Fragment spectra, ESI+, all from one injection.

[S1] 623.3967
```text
m/z 55.0546; RelativeIntensity 0.74; assignment C4H7+
m/z 57.0339; RelativeIntensity 0.79; assignment C3H5O+
m/z 57.0702; RelativeIntensity 0.83; assignment C4H9+
m/z 59.0495; RelativeIntensity 4.83; assignment C3H7O+
m/z 67.0545; RelativeIntensity 0.76; assignment C5H7+
m/z 69.0701; RelativeIntensity 1.18; assignment C5H9+
m/z 73.0286; RelativeIntensity 2.85; assignment C3H5O2+
m/z 73.0650; RelativeIntensity 1.33; assignment C4H9O+
m/z 80.0544; RelativeIntensity 0.97
m/z 81.0700; RelativeIntensity 1.47; assignment C6H9+
m/z 83.0855; RelativeIntensity 1.09; assignment C6H11+
m/z 87.0440; RelativeIntensity 3.52; assignment C4H7O2+
m/z 89.0597; RelativeIntensity 14.56; assignment C4H9O2+
m/z 93.0699; RelativeIntensity 0.85; assignment C7H9+
m/z 95.0853; RelativeIntensity 1.15; assignment C7H11+
m/z 102.0674; RelativeIntensity 1.13
m/z 105.0697; RelativeIntensity 1.63; assignment C8H9+
m/z 109.1009; RelativeIntensity 0.77; assignment C8H13+
m/z 117.0911; RelativeIntensity 1.30; assignment C6H13O2+
m/z 133.0859; RelativeIntensity 6.79
m/z 144.0771; RelativeIntensity 0.80
m/z 177.1124; RelativeIntensity 1.98; assignment C8H17O4+
m/z 188.1033; RelativeIntensity 0.78
m/z 236.1283; RelativeIntensity 5.65
m/z 292.9951; RelativeIntensity 1.09
m/z 388.2867; RelativeIntensity 0.97
m/z 447.3464; RelativeIntensity 0.92
m/z 623.3973; RelativeIntensity 100.00; assignment C29H60NaO12+ (precursor)
```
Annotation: Ion C29H60NaO12+, likely [M+Na]+ of C29H60O12; structure open. Another ion of the same compound would help confirm this. (p = 0.92). RT 5.2 min.

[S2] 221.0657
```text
m/z 55.0183; RelativeIntensity 9.74; assignment C3H3O+
m/z 56.9652; RelativeIntensity 9.41
m/z 57.0340; RelativeIntensity 8.59; assignment C3H5O+
m/z 69.0338; RelativeIntensity 25.07; assignment C4H5O+
m/z 71.0494; RelativeIntensity 7.10; assignment C4H7O+
m/z 73.0286; RelativeIntensity 28.08; assignment C3H5O2+
m/z 81.0336; RelativeIntensity 13.73; assignment C5H5O+
m/z 85.0285; RelativeIntensity 100.00; assignment C4H5O2+
m/z 87.0441; RelativeIntensity 15.26; assignment C4H7O2+
m/z 90.9766; RelativeIntensity 21.97
m/z 97.0284; RelativeIntensity 40.11; assignment C5H5O2+
m/z 99.0440; RelativeIntensity 26.59; assignment C5H7O2+
m/z 109.0284; RelativeIntensity 10.19; assignment C6H5O2+
m/z 111.0440; RelativeIntensity 6.00; assignment C6H7O2+
m/z 115.0389; RelativeIntensity 9.84; assignment C5H7O3+
m/z 119.0854; RelativeIntensity 5.75
m/z 127.0389; RelativeIntensity 45.14; assignment C6H7O3+ (C2H6O4 lost)
m/z 143.0338; RelativeIntensity 11.85; assignment C6H7O4+ (C2H6O3 lost)
m/z 145.0495; RelativeIntensity 11.34; assignment C6H9O4+ (C2H4O3 lost)
m/z 155.0338; RelativeIntensity 59.67; assignment C7H7O4+ (CH6O3 lost)
m/z 157.0495; RelativeIntensity 7.07; assignment C7H9O4+ (CH2O2 + H2O lost)
m/z 161.1325; RelativeIntensity 7.17
m/z 174.9849; RelativeIntensity 73.34
m/z 175.0276; RelativeIntensity 16.48
m/z 193.0382; RelativeIntensity 5.10
m/z 198.0008; RelativeIntensity 33.20
m/z 199.0639; RelativeIntensity 9.01
m/z 217.0751; RelativeIntensity 8.42
```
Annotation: Composition C8H13O7+; not identified further. (p = 0.99). RT 5.2 min.
Structure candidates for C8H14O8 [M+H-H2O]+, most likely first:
- O=CC(OC(=O)CO)C(O)C(O)C(O)CO: 13%
- not listed: 87%

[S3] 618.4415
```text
m/z 55.0547; RelativeIntensity 9.74; assignment C4H7+
m/z 57.0339; RelativeIntensity 5.03; assignment C3H5O+
m/z 57.0703; RelativeIntensity 16.28; assignment C4H9+
m/z 59.0495; RelativeIntensity 30.13; assignment C3H7O+
m/z 60.0529; RelativeIntensity 2.76
m/z 73.0286; RelativeIntensity 4.19; assignment C3H5O2+
m/z 73.0650; RelativeIntensity 6.79; assignment C4H9O+
m/z 83.0855; RelativeIntensity 5.46; assignment C6H11+
m/z 85.0283; RelativeIntensity 2.26
m/z 87.0440; RelativeIntensity 9.25; assignment C4H7O2+
m/z 89.0597; RelativeIntensity 100.00; assignment C4H9O2+
m/z 101.0596; RelativeIntensity 12.87; assignment C5H9O2+
m/z 101.0960; RelativeIntensity 21.09; assignment C6H13O+
m/z 107.0702; RelativeIntensity 2.35
m/z 117.0909; RelativeIntensity 14.40; assignment C6H13O2+
m/z 127.0754; RelativeIntensity 2.25
m/z 133.0858; RelativeIntensity 33.15
m/z 145.0858; RelativeIntensity 7.11; assignment C7H13O3+
m/z 145.1222; RelativeIntensity 30.71; assignment C8H17O2+
m/z 171.1016; RelativeIntensity 2.61
m/z 175.1331; RelativeIntensity 2.75
m/z 177.1120; RelativeIntensity 10.04; assignment C8H17O4+
m/z 189.1128; RelativeIntensity 2.44
m/z 189.1483; RelativeIntensity 11.19; assignment C10H21O3+
m/z 195.1224; RelativeIntensity 2.21
m/z 251.1848; RelativeIntensity 5.12; assignment C12H27O5+
m/z 295.2104; RelativeIntensity 4.09; assignment C14H31O6+
m/z 447.3472; RelativeIntensity 4.09
```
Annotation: Ion C29H64NO12+, likely [M+NH4]+ of C29H60O12; structure open. (p = 0.99). RT 5.2 min.

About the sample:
Organism: Homo sapiens
MS platform: Q Exactive
Study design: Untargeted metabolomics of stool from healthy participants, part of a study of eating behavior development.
Method: C18 RP-UHPLC, Q Exactive, positive mode
Material: stool
Extract: ethanol-water (9:1)
Clinical group: healthy
Study: SEED Group - Eating behavior development in infants
Repository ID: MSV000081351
